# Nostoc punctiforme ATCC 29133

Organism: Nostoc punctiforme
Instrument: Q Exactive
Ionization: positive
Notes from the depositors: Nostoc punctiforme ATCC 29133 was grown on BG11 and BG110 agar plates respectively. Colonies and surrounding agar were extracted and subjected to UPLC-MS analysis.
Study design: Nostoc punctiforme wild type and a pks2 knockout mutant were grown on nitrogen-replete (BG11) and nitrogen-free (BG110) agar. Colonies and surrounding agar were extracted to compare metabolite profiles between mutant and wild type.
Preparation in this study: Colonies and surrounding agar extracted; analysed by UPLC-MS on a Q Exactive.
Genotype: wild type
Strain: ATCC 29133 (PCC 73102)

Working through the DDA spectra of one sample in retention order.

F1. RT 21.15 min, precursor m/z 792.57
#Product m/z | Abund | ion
57.0707 | 5 | C4H9+
69.0456 | 18 | 
71.0864 | 5 | C5H11+
81.0706 | 5 | C6H9+
83.0863 | 7 | C6H11+
89.0603 | 21 | 
95.0862 | 10 | C7H11+
97.1018 | 7 | C7H13+
109.1017 | 7 | C8H13+
133.0863 | 11 | 
135.1170 | 4 | C10H15+
198.9745 | 100 | 
216.9855 | 9 | 
265.2526 | 15 | C18H33O+
312.3627 | 4 | C21H46N+
339.2895 | 9 | C21H39O3+
353.3014 | 5 | 
393.2971 | 11 | 
463.3571 | 6 | C25H52O5P+
603.5357 | 97 | C39H71O4+ (C3H12NO6P lost)
604.5383 | 47 | 
Assignment: Precursor ion composition C42H83NO10P+; no structure assigned.

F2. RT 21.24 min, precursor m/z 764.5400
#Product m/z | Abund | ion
393.2974 | 100 | 
394.3008 | 32 | 
575.5034 | 31 | C37H67O4+ (C3H12NO6P lost)
576.5069 | 13 | 
Assignment: Fragments are those of a phosphatidylglycerol (or its isomer BMP). Mass fits PG 34:2, C40H75O10P, as [M+NH4]+. Only the total of carbons and double bonds is known.

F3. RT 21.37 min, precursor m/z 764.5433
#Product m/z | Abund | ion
95.0843 | 4 | 
101.0695 | 5 | 
121.0994 | 4 | 
135.1147 | 4 | 
237.2213 | 6 | C16H29O+
265.2528 | 6 | C18H33O+
393.2975 | 33 | 
394.3014 | 11 | 
575.5038 | 100 | C37H67O4+ (C3H12NO6P lost)
576.5070 | 40 | 
Assignment: Level 3: PG 34:2 | C40H75O10P | [M+NH4]+.

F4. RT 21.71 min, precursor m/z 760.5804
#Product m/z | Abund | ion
87.0449 | 6 | C4H7O2+
89.0604 | 55 | 
133.0862 | 46 | 
177.1124 | 12 | 
184.0736 | 100 | C5H15NO4P+
Assignment: [M+H]+ of PC 34:1, C42H82NO8P (rule-based lipid annotation).

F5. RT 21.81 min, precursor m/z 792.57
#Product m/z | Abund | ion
69.0455 | 9 | 
69.0706 | 4 | C5H9+
81.0706 | 6 | C6H9+
83.0862 | 6 | C6H11+
89.0604 | 7 | 
95.0860 | 10 | C7H11+
97.1016 | 5 | C7H13+
109.1016 | 8 | C8H13+
135.1167 | 4 | C10H15+
184.0739 | 4 | C5H15NO4P+
198.9744 | 56 | 
216.9847 | 4 | 
265.2529 | 15 | C18H33O+
339.2901 | 11 | C21H39O3+
603.5346 | 100 | C39H71O4+ (C3H12NO6P lost)
604.5391 | 48 | 
Assignment: The ion is best explained as C42H83NO10P+.

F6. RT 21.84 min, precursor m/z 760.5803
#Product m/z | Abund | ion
87.0448 | 5 | C4H7O2+
89.0604 | 38 | 
133.0862 | 35 | 
177.1124 | 9 | 
184.0736 | 100 | C5H15NO4P+
Assignment: [M+H]+ of PC 34:1, C42H82NO8P (rule-based lipid annotation). Only the total of carbons and double bonds is known.

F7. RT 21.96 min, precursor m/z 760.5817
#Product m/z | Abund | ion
89.0604 | 20 | 
133.0863 | 17 | 
177.1125 | 6 | 
184.0736 | 100 | C5H15NO4P+
185.0775 | 5 | 
Assignment: Fragments are those of a phosphatidylcholine. Mass fits PC 34:1, C42H82NO8P, as [M+H]+.

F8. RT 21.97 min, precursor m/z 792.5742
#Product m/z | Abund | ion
69.0454 | 8 | 
69.0708 | 5 | C5H9+
81.0706 | 7 | C6H9+
83.0863 | 7 | C6H11+
89.0603 | 8 | 
95.0861 | 10 | C7H11+
97.1017 | 5 | C7H13+
109.1018 | 5 | C8H13+
121.1017 | 5 | C9H13+
123.1171 | 5 | C9H15+
133.0863 | 5 | 
135.1172 | 6 | C10H15+
184.0733 | 5 | C5H15NO4P+
198.9747 | 56 | 
216.9856 | 5 | 
265.2532 | 13 | C18H33O+
339.2895 | 10 | C21H39O3+
603.5358 | 100 | C39H71O4+ (C3H12NO6P lost)
604.5380 | 39 | 
Assignment: Level 4: C42H83NO10P+.
